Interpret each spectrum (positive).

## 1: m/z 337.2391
81.0701 (100, C6H9+), 107.0856 (90, C8H11+), 109.1013 (81, C8H13+), 95.0856 (72, C7H11+), 93.0700 (63, C7H9+), 121.1013 (59), 319.2280 (56, C20H31O3+ (H2O lost)), 69.0702 (51, C5H9+), 153.0914 (50, C9H13O2+), 123.1170 (49, C9H15+), 147.1170 (42, C11H15+), 301.2160 (40, C20H29O2+ (2 H2O lost)), 149.1330 (37, C11H17+), 135.1169 (36, C10H15+), 189.1639 (35, C14H21+), 83.0857 (33, C6H11+), 125.0598 (33, C7H9O2+), 119.0860 (31, C9H11+), 133.1012 (31, C10H13+), 95.0491 (28, C6H7O+), 67.0546 (28, C5H7+), 145.1012 (26, C11H13+)
Interpretation: Ion formula C20H33O4+; adduct and structure open. (p = 1.00). Elutes at 3.6 min.

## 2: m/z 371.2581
371.2589 (100, C24H35O3+ (precursor)), 353.2476 (54, C24H33O2+ (H2O lost)), 335.2369 (17, C24H31O+ (2 H2O lost)), 354.2510 (17), 159.1169 (11, C12H15+), 145.1012 (10, C11H13+), 101.0598 (8, C5H9O2+), 157.1014 (8, C12H13+), 95.0856 (8, C7H11+), 259.1691 (8, C17H23O2+), 197.1324 (8, C15H17+), 107.0856 (8, C8H11+), 211.1484 (8, C16H19+), 81.0700 (7, C6H9+), 119.0857 (6, C9H11+), 225.1642 (6, C17H21+), 185.1325 (6, C14H17+), 147.1167 (6, C11H15+), 85.0649 (6, C5H9O+), 245.1537 (5, C16H21O2+), 93.0699 (5, C7H9+), 183.1166 (5, C14H15+)
Interpretation: Ion formula C24H35O3+; adduct and structure open. Possibly formed in the source. (p = 1.00). Elutes at 3.7 min.

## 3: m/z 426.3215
355.2633 (100, C24H35O2+ (H9NO3 lost)), 373.2738 (31, C24H37O3+ (2 H2O + NH3 lost)), 356.2665 (31), 374.2773 (10), 337.2526 (8, C24H33O+ (H11NO4 lost)), 213.1638 (7, C16H21+), 159.1169 (7, C12H15+), 245.1536 (6), 84.0809 (6), 145.1012 (5, C11H13+), 319.2417 (5), 199.1481 (5, C15H19+), 147.1169 (4, C11H15+), 107.0855 (4, C8H11+), 95.0855 (4, C7H11+), 161.1325 (4), 105.0699 (4), 81.0700 (4), 227.1791 (4), 209.1330 (4), 227.1434 (4), 133.1011 (3)
Interpretation: Ion formula C24H44NO5+; adduct and structure open. Class: Steroids and steroid derivatives. (p = 1.00). Elutes at 3.7 min.

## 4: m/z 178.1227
178.1226 (100, C11H16NO+ (precursor)), 119.0491 (47, C8H7O+ (C3H9N lost)), 58.0656 (20, C3H8N+), 145.0284 (16), 91.0542 (11, C7H7+ (C4H9NO lost)), 117.0335 (5), 120.0526 (4), 146.0318 (3), 59.0734 (2), 149.0600 (2), 89.0385 (1), 88.0217 (1), 119.0858 (1), 147.0441 (1), 92.0578 (1), 133.1011 (1), 105.0698 (1), 93.0699 (1)
Interpretation: Ion formula C11H16NO+; adduct and structure open. (p = 1.00). Elutes at 3.7 min.
Candidates for C11H16NO [M]+, with the chance of each: (2-formylphenyl)methyl-trimethylazanium, C[N+](C)(C)Cc1ccccc1C=O 0.16 | trimethyl(phenacyl)azanium, C[N+](C)(C)CC(=O)c1ccccc1 0.09 | (3-formylphenyl)methyl-trimethylazanium, C[N+](C)(C)Cc1cccc(C=O)c1 0.06 | none of these 0.69

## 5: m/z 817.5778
355.2633 (100, C24H35O2+), 373.2733 (81, C24H37O3+), 356.2653 (22), 374.2778 (20), 159.1169 (9, C12H15+), 337.2514 (8, C24H33O+), 319.2423 (8, C24H31+), 135.1166 (7, C10H15+), 81.0704 (6, C6H9+), 84.0808 (6), 180.1024 (5), 147.0444 (5, C9H7O2+), 353.2345 (5, C20H33O5+), 245.1545 (5, C16H21O2+), 213.1637 (5, C16H21+), 177.0547 (5, C10H9O3+), 85.9923 (5), 196.8120 (4), 160.9850 (4), 52.0547 (3)
Interpretation: Ion formula probably C48H81O10+. (p = 0.72). Elutes at 3.8 min.
Candidates for C24H40O5 [2M+H]+, with the chance of each: cholic acid, CC(CCC(=O)O)C1CCC2C3C(O)CC4CC(O)CCC4(C)C3CC(O)C12C 0.30 | none of these 0.70

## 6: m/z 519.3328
187.1482 (100, C14H19+), 173.1324 (91, C13H17+), 175.1481 (88, C13H19+), 145.1013 (83, C11H13+), 159.1170 (81, C12H15+), 501.3225 (78, C30H45O6+ (H2O lost)), 483.3122 (76, C30H43O5+ (2 H2O lost)), 133.1011 (76, C10H13+), 119.0855 (72, C9H11+), 95.0854 (71, C7H11+), 233.1537 (68), 121.1012 (66), 107.0855 (64, C8H11+), 199.1478 (63, C15H19+), 147.1166 (63, C11H15+), 215.1436 (60), 185.1329 (60, C14H17+), 109.1012 (56, C8H13+), 221.1528 (56), 105.0699 (53, C8H9+), 157.1012 (53, C12H13+), 81.0700 (51, C6H9+)
Interpretation: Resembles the [M+H]+ spectrum of 9-acetyl-17-hydroxy-10,14-dimethyl-20-oxahexacyclo[11.9.0.0<2,10>.0<4,9>.0<14, 19>.0<19,21>]docosane (CC(=O)C12CCCCC1CC1C3CC4OC45CC(O)CCC5(C)C3CCC12C, m/z 387.2894); the precursor differs by +C5H8O4. Formula C30H46O7, [M+H]+. The formula is firmer than the structure. Elutes at 3.8 min.

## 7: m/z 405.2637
351.2321 (100, C24H31O2+ (3 H2O lost)), 387.2532 (99, C24H35O4+ (H2O lost)), 369.2426 (91, C24H33O3+ (2 H2O lost)), 74.0715 (41), 333.2209 (40, C24H29O+ (H8O4 lost)), 352.2346 (30), 370.2452 (29), 405.2691 (24), 388.2549 (24), 95.0856 (23, C7H11+), 81.0700 (20), 323.2359 (18, C23H31O+ (CH6O4 lost)), 121.1011 (17), 119.0855 (17, C9H11+), 159.1167 (16, C12H15+), 107.0855 (16, C8H11+), 145.1009 (15, C11H13+), 93.0699 (15), 105.0699 (14, C8H9+), 147.1169 (14, C11H15+), 341.2482 (13, C23H33O2+ (CH2O2 + H2O lost)), 133.1011 (13, C10H13+)
Interpretation: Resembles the [M+H-2H2O]+ spectrum of 3alpha,6beta,7beta,12alpha-Tetrahydroxy-5beta-cholan-24-oic Acid (CC(CCC(=O)O)C1CCC2C3C(O)C(O)C4CC(O)CCC4(C)C3CC(O)C12C, m/z 389.2686); the precursor differs by +O. That gives C24H37O5+. Treat the relationship as a lead only. Elutes at 3.9 min.

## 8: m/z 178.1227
178.1227 (100, C11H16NO+ (precursor)), 119.0492 (47, C8H7O+ (C3H9N lost)), 58.0656 (21, C3H8N+), 91.0542 (11, C7H7+ (C4H9NO lost)), 120.0525 (4), 59.0735 (2), 59.0690 (1), 145.0282 (1), 88.0217 (1), 119.0856 (1), 92.0576 (1)
Interpretation: Ion formula C11H16NO+; adduct and structure open. (p = 1.00). Elutes at 4.0 min.
Candidates for C11H16NO [M]+, with the chance of each: (3-formylphenyl)methyl-trimethylazanium, C[N+](C)(C)Cc1cccc(C=O)c1 0.34 | (2-formylphenyl)methyl-trimethylazanium, C[N+](C)(C)Cc1ccccc1C=O 0.27 | trimethyl(phenacyl)azanium, C[N+](C)(C)CC(=O)c1ccccc1 0.16 | (4-formylphenyl)methyl-trimethylazanium, C[N+](C)(C)Cc1ccc(C=O)cc1 0.04 | none of these 0.19

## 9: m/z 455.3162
95.0856 (100, C7H11+), 173.1325 (88, C13H17+), 189.1274 (85, C13H17O+), 121.1012 (81), 133.1012 (77, C10H13+), 119.0855 (74, C9H11+), 107.0856 (71, C8H11+), 145.1012 (69, C11H13+), 109.1012 (67, C8H13+), 159.1169 (66, C12H15+), 147.1168 (65, C11H15+), 81.0700 (65, C6H9+), 187.1485 (62, C14H19+), 161.0962 (58), 161.1327 (54, C12H17+), 185.1329 (51, C14H17+), 93.0698 (49, C7H9+), 175.1476 (48, C13H19+), 201.1637 (43, C15H21+), 135.1166 (40, C10H15+), 437.3038 (39, C29H41O3+ (H2O lost)), 171.1168 (39, C13H15+)
Interpretation: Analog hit: Asiatic Acid | CC1CCC2(C(=O)O)CCC3(C)C(=CCC4C5(C)CC(O)C(O)C(C)(CO)C5CCC43C)C2C1C | [M+H-H2O]+ | delta -16.0313 | -CH4. That gives C29H43O4+. The link is tentative. Elutes at 4.0 min.

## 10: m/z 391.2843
355.2632 (100, C24H35O2+ (2 H2O lost)), 159.1169 (36, C12H15+), 356.2664 (29), 149.0233 (28, C8H5O3+), 373.2736 (26, C24H37O3+ (H2O lost)), 337.2520 (25, C24H33O+ (3 H2O lost)), 161.1326 (18, C12H17+), 147.1168 (17, C11H15+), 173.1324 (14, C13H17+), 81.0700 (14, C6H9+), 145.1012 (14, C11H13+), 109.1012 (14, C8H13+), 95.0855 (14, C7H11+), 135.1169 (13, C10H15+), 133.1011 (13, C10H13+), 199.1481 (11, C15H19+), 105.0699 (11, C8H9+), 100.0756 (11), 107.0855 (10, C8H11+), 319.2413 (10, C24H31+ (H8O4 lost)), 213.1637 (10, C16H21+), 121.1012 (10)
Interpretation: C24H39O4+; most likely C24H38O4 as [M+H]+. No structure assigned. (p = 0.81). Elutes at 4.0 min.
Candidates for C24H38O4 [M+H]+, with the chance of each: 3beta,6beta-Dihydroxychol-4-en-24-oic Acid, CC(CCC(=O)O)C1CCC2C3CC(O)C4=CC(O)CCC4(C)C3CCC12C 0.06 | 3beta,7beta-Dihydroxychol-5-en-24-oic Acid, CC(CCC(=O)O)C1CCC2C3C(O)C=C4CC(O)CCC4(C)C3CCC12C 0.06 | none of these 0.88

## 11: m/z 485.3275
95.0855 (100, C7H11+), 159.1169 (73, C12H15+), 173.1324 (72, C13H17+), 119.0856 (72, C9H11+), 145.1012 (71, C11H13+), 149.1325 (70, C11H17+), 107.0855 (61, C8H11+), 109.1012 (58, C8H13+), 147.1167 (56, C11H15+), 175.1481 (56, C13H19+), 121.1012 (56), 133.1011 (54, C10H13+), 135.1167 (51, C10H15+), 189.1638 (51, C14H21+), 161.1326 (49, C12H17+), 157.1013 (48, C12H13+), 201.1636 (48, C15H21+), 81.0701 (47, C6H9+), 187.1482 (45, C14H19+), 171.1167 (42, C13H15+), 105.0699 (41, C8H9+), 93.0699 (38, C7H9+)
Interpretation: Level 3: related to the [M+H-H2O]+ ion of Asiatic Acid, CC1CCC2(C(=O)O)CCC3(C)C(=CCC4C5(C)CC(O)C(O)C(C)(CO)C5CCC43C)C2C1C, with +O -H2 (+13.9793 Da). That gives C30H45O5+. Most simply CH2 oxidized to a carbonyl, position undetermined. The scaffold is a hypothesis. Elutes at 4.0 min.

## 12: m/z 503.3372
173.1325 (100, C13H17+), 175.1480 (96, C13H19+), 95.0855 (89, C7H11+), 159.1169 (83, C12H15+), 145.1011 (79, C11H13+), 119.0855 (77, C9H11+), 187.1481 (66, C14H19+), 121.1012 (65), 133.1011 (65, C10H13+), 189.1637 (63, C14H21+), 107.0855 (63, C8H11+), 147.1168 (62, C11H15+), 161.1325 (59, C12H17+), 221.1536 (59, C14H21O2+), 109.1012 (54, C8H13+), 229.1585 (53), 171.1167 (52, C13H15+), 201.1637 (51, C15H21+), 105.0699 (51, C8H9+), 149.1325 (49, C11H17+), 135.1167 (48, C10H15+), 157.1013 (48, C12H13+)
Interpretation: C30H46O6, [M+H]+: ilexgeninA or an isomer (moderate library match). CC1CCC2(C(=O)O)CCC3(C)C(=CCC4C5(C)CCC(O)C(C)(C(=O)O)C5CCC43C)C2C1(C)O. Elutes at 4.0 min.

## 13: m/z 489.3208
191.1430 (100), 175.1481 (83, C13H19+), 173.1325 (76, C13H17+), 193.1587 (74, C13H21O+), 187.1481 (64, C14H19+), 161.1326 (54, C12H17+), 407.2945 (50, C28H39O2+ (CH6O4 lost)), 119.0855 (42, C9H11+), 95.0856 (42, C7H11+), 149.1326 (41, C11H17+), 145.1012 (40, C11H13+), 147.1167 (40, C11H15+), 133.1011 (40, C10H13+), 159.1169 (39, C12H15+), 209.1535 (33), 121.1012 (33), 107.0855 (30, C8H11+), 111.0804 (28), 219.1743 (27, C15H23O+), 163.1481 (26, C12H19+), 105.0700 (26, C8H9+), 81.0701 (24, C6H9+)
Interpretation: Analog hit: ilexgeninA | CC1CCC2(C(=O)O)CCC3(C)C(=CCC4C5(C)CCC(O)C(C)(C(=O)O)C5CCC43C)C2C1(C)O | [M+H]+ | delta -14.0157 | -CH2. Ion C29H45O6+, neutral C29H44O6. The link is tentative. Elutes at 4.0 min.

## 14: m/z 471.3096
431.2768 (100), 95.0855 (97, C7H11+), 187.1480 (92, C14H19+), 121.1011 (76), 163.1481 (73, C12H19+), 175.1481 (68, C13H19+), 173.1325 (65, C13H17+), 159.1169 (64, C12H15+), 147.1168 (55, C11H15+), 107.0855 (52, C8H11+), 145.1012 (51, C11H13+), 407.2943 (50), 133.1012 (49, C10H13+), 119.0855 (49, C9H11+), 81.0701 (48), 161.1326 (46, C12H17+), 191.1430 (46, C13H19O+), 425.3055 (46, C28H41O3+ (CH2O2 lost)), 189.1638 (38, C14H21+), 149.1326 (38), 135.1168 (38, C10H15+), 109.1012 (37, C8H13+)
Interpretation: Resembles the [M+H-H2O]+ spectrum of Arjungenin (CC1(C)CCC2(C(=O)O)CCC3(C)C(=CCC4C5(C)CC(O)C(O)C(C)(CO)C5CCC43C)C2C1O, m/z 487.3418); the precursor differs by -CH4. Ion formula C29H43O5+. The scaffold is a hypothesis. Elutes at 4.0 min.

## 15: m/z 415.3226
397.3103 (100, C27H41O2+ (H2O lost)), 415.3229 (84, C27H43O3+ (precursor)), 159.1172 (68, C12H15+), 107.0855 (60, C8H11+), 147.1168 (59, C11H15+), 145.1013 (55, C11H13+), 95.0856 (55, C7H11+), 109.1011 (48, C8H13+), 133.1009 (46, C10H13+), 81.0700 (42, C6H9+), 119.0854 (42, C9H11+), 216.1054 (42), 121.1012 (38), 289.2166 (37, C19H29O2+), 161.1321 (36, C12H17+), 398.3121 (36), 355.2625 (36, C24H35O2+ (C3H8O lost)), 97.1012 (35, C7H13+), 93.0699 (30, C7H9+), 105.0697 (29, C8H9+), 213.1640 (29, C16H21+), 173.1324 (29, C13H17+)
Interpretation: Ion formula C27H43O3+; adduct and structure open. Class: Steroids and steroid derivatives. (p = 1.00). Elutes at 4.1 min.

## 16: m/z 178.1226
178.1227 (100, C11H16NO+ (precursor)), 119.0492 (48, C8H7O+ (C3H9N lost)), 58.0656 (20, C3H8N+), 91.0543 (12, C7H7+ (C4H9NO lost)), 120.0525 (4), 59.0734 (2), 145.0286 (1), 92.0575 (1), 88.0217 (1), 59.0690 (1)
Interpretation: Ion formula C11H16NO+; adduct and structure open. Class: Benzene and substituted derivatives. (p = 1.00). Elutes at 4.1 min.
Candidates for C11H16NO [M]+, with the chance of each: (3-formylphenyl)methyl-trimethylazanium, C[N+](C)(C)Cc1cccc(C=O)c1 0.34 | (2-formylphenyl)methyl-trimethylazanium, C[N+](C)(C)Cc1ccccc1C=O 0.27 | trimethyl(phenacyl)azanium, C[N+](C)(C)CC(=O)c1ccccc1 0.16 | (4-formylphenyl)methyl-trimethylazanium, C[N+](C)(C)Cc1ccc(C=O)cc1 0.04 | none of these 0.19

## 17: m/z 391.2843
149.0234 (100, C8H5O3+), 355.2633 (83, C24H35O2+ (2 H2O lost)), 159.1168 (36, C12H15+), 373.2740 (30, C24H37O3+ (H2O lost)), 337.2520 (26, C24H33O+ (3 H2O lost)), 356.2661 (25), 95.0855 (19, C7H11+), 161.1327 (17, C12H17+), 135.1167 (16, C10H15+), 147.1163 (16, C11H15+), 81.0700 (16, C6H9+), 109.1012 (15, C8H13+), 71.0857 (15, C5H11+), 105.0698 (14, C8H9+), 145.1009 (14, C11H13+), 133.1011 (13, C10H13+), 173.1326 (13, C13H17+), 121.1012 (13), 93.0700 (11, C7H9+), 199.1474 (11, C15H19+), 57.0703 (11, C4H9+), 213.1638 (11, C16H21+)
Interpretation: Ion formula C24H39O4+; adduct and structure open. (p = 1.00). Elutes at 4.2 min.

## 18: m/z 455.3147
95.0855 (100, C7H11+), 107.0855 (88, C8H11+), 161.1326 (87, C12H17+), 119.0855 (77, C9H11+), 159.1169 (77, C12H15+), 121.1012 (76), 171.1167 (73, C13H15+), 81.0701 (69, C6H9+), 173.1324 (66, C13H17+), 109.1012 (62, C8H13+), 133.1012 (62, C10H13+), 147.1167 (61, C11H15+), 175.1483 (54, C13H19+), 187.1481 (54, C14H19+), 145.1011 (50, C11H13+), 93.0698 (47, C7H9+), 185.1324 (42, C14H17+), 149.1324 (41, C11H17+), 105.0699 (40, C8H9+), 247.1701 (36, C16H23O2+), 261.1845 (33, C17H25O2+), 165.1270 (33, C11H17O+)
Interpretation: Ion formula C29H43O4+; adduct and structure open. (p = 1.00). Elutes at 4.2 min.

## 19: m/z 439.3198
149.0961 (100, C10H13O+), 187.1482 (76, C14H19+), 95.0855 (73, C7H11+), 159.1169 (69, C12H15+), 173.1325 (67, C13H17+), 145.1011 (58, C11H13+), 175.1482 (53, C13H19+), 119.0856 (51, C9H11+), 109.1012 (46, C8H13+), 107.0855 (45, C8H11+), 121.1011 (44), 201.1637 (43, C15H21+), 147.1167 (41, C11H15+), 161.1324 (40, C12H17+), 133.1011 (40, C10H13+), 81.0701 (37, C6H9+), 189.1271 (33, C13H17O+), 105.0699 (32, C8H9+), 93.0699 (31, C7H9+), 199.1478 (31, C15H19+), 188.1513 (31), 185.1323 (30, C14H17+)
Interpretation: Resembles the [M+H]+ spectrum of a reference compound (CC(=CCCC(C)C1CCC2(C)C3=CCC4C(C)(C)C(=O)CCC4(C)C3CCC12C)C(=O)O, m/z 455.3520); the precursor differs by -CH4. Formula C29H42O3, [M+H]+. The scaffold is a hypothesis. Elutes at 4.2 min.

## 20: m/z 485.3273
187.1481 (100, C14H19+), 173.1326 (96, C13H17+), 233.1536 (75, C15H21O2+), 201.1636 (62, C15H21+), 95.0855 (61, C7H11+), 145.1012 (58, C11H13+), 161.1326 (57, C12H17+), 159.1169 (55, C12H15+), 119.0855 (54, C9H11+), 175.1481 (50, C13H19+), 247.1690 (50), 107.0855 (42, C8H11+), 421.3102 (41, C29H41O2+ (CH2O2 + H2O lost)), 121.1012 (41), 147.1169 (39, C11H15+), 219.1381 (38, C14H19O2+), 199.1481 (37, C15H19+), 185.1324 (37, C14H17+), 133.1010 (35, C10H13+), 109.1012 (30, C8H13+), 189.1637 (26, C14H21+), 439.3215 (25)
Interpretation: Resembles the [M+H]+ spectrum of a known compound (C=C(C)C1CCC2(C(=O)O)CCC3(C)C(CCC4C5(C)CCC(=O)C(C)(C)C5C(O)CC43C)C12, m/z 471.3469); the precursor differs by +O -H2. Likely C30H44O5, observed as [M+H]+. Probably CH2 oxidized to a carbonyl; the site is not known. Treat the relationship as a lead only. Elutes at 4.3 min.

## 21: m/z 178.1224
178.1227 (100, C11H16NO+ (precursor)), 119.0492 (52, C8H7O+ (C3H9N lost)), 58.0656 (22, C3H8N+), 91.0543 (12, C7H7+ (C4H9NO lost)), 120.0525 (5), 59.0734 (2), 88.0217 (1), 92.0577 (1), 59.0690 (1), 145.0282 (1), 133.1012 (1), 119.0848 (1)
Interpretation: Ion formula C11H16NO+; adduct and structure open. (p = 1.00). Elutes at 4.3 min.
Candidates for C11H16NO [M]+, with the chance of each: (3-formylphenyl)methyl-trimethylazanium, C[N+](C)(C)Cc1cccc(C=O)c1 0.34 | (2-formylphenyl)methyl-trimethylazanium, C[N+](C)(C)Cc1ccccc1C=O 0.27 | trimethyl(phenacyl)azanium, C[N+](C)(C)CC(=O)c1ccccc1 0.16 | (4-formylphenyl)methyl-trimethylazanium, C[N+](C)(C)Cc1ccc(C=O)cc1 0.04 | none of these 0.19

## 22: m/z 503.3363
173.1325 (100, C13H17+), 187.1481 (99, C14H19+), 201.1637 (73, C15H21+), 233.1535 (69), 161.1326 (67, C12H17+), 95.0855 (65, C7H11+), 247.1691 (64, C16H23O2+), 145.1011 (63, C11H13+), 159.1169 (62, C12H15+), 175.1481 (59, C13H19+), 421.3107 (57, C29H41O2+ (CH6O4 lost)), 119.0856 (56, C9H11+), 107.0855 (45, C8H11+), 199.1482 (42, C15H19+), 147.1169 (42, C11H15+), 121.1011 (42), 219.1380 (41, C14H19O2+), 185.1325 (40, C14H17+), 221.1537 (38, C14H21O2+), 189.1636 (38, C14H21+), 439.3211 (37, C29H43O3+ (CH2O2 + H2O lost)), 109.1012 (36, C8H13+)
Interpretation: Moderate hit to ilexgeninA, CC1CCC2(C(=O)O)CCC3(C)C(=CCC4C5(C)CCC(O)C(C)(C(=O)O)C5CCC43C)C2C1(C)O; C30H46O6 as [M+H]+. The formula is firmer than the structure. Elutes at 4.3 min.

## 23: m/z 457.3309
95.0855 (100, C7H11+), 189.1637 (76, C14H21+), 187.1480 (65, C14H19+), 147.1168 (57, C11H15+), 175.1481 (56, C13H19+), 107.0855 (55, C8H11+), 119.0855 (54, C9H11+), 121.1011 (54), 163.1481 (53, C12H19+), 133.1011 (52, C10H13+), 161.1325 (51, C12H17+), 109.1012 (50, C8H13+), 173.1325 (49, C13H17+), 81.0700 (44, C6H9+), 203.1794 (41, C15H23+), 159.1169 (41, C12H15+), 201.1636 (39, C15H21+), 145.1011 (37, C11H13+), 149.1326 (37, C11H17+), 233.1536 (37, C15H21O2+), 135.1167 (32, C10H15+), 177.1637 (31, C13H21+)
Interpretation: Ion formula C29H45O4+; adduct and structure open. (p = 1.00). Elutes at 4.4 min.

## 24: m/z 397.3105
397.3106 (100, C27H41O2+ (precursor)), 95.0855 (21, C7H11+), 145.1011 (20, C11H13+), 159.1170 (20, C12H15+), 105.0699 (18, C8H9+), 213.1641 (17, C16H21+), 107.0856 (15, C8H11+), 257.2111 (15), 109.1012 (15, C8H13+), 81.0701 (14, C6H9+), 119.0855 (13, C9H11+), 227.1790 (13, C17H23+), 133.1012 (12, C10H13+), 147.1168 (12, C11H15+), 93.0700 (12, C7H9+), 121.1013 (11), 241.1952 (11, C18H25+), 255.2101 (11, C19H27+), 215.1796 (10, C16H23+), 97.1012 (10, C7H13+), 161.1326 (9, C12H17+), 135.1170 (9, C10H15+)
Interpretation: Ion formula C27H41O2+; adduct and structure open. Class: Steroids and steroid derivatives. (p = 1.00). Elutes at 4.4 min.

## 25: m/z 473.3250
173.1326 (100, C13H17+), 161.1326 (81, C12H17+), 119.0855 (76, C9H11+), 159.1170 (71, C12H15+), 187.1481 (63, C14H19+), 95.0855 (62, C7H11+), 145.1012 (58, C11H13+), 133.1012 (55, C10H13+), 175.1482 (49, C13H19+), 107.0855 (48, C8H11+), 185.1325 (46, C14H17+), 199.1481 (41, C15H19+), 147.1168 (41, C11H15+), 427.3209 (41, C28H43O3+ (CH2O2 lost)), 121.1012 (40), 81.0701 (37, C6H9+), 189.1639 (35, C14H21+), 109.1012 (35, C8H13+), 105.0699 (33, C8H9+), 409.3105 (32, C28H41O2+ (CH2O2 + H2O lost)), 171.1170 (29, C13H15+), 201.1638 (29, C15H21+)
Interpretation: C29H45O5+; most likely C29H44O5 as [M+H]+. No structure assigned. (p = 0.92). Elutes at 4.4 min.

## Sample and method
Species: Mus musculus
Mass spectrometer: Q Exactive
Study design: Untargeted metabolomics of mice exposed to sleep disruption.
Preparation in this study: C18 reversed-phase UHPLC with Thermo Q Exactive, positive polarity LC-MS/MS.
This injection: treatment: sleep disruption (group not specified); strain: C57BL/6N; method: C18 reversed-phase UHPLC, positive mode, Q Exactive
Title: ONR MouseStudy
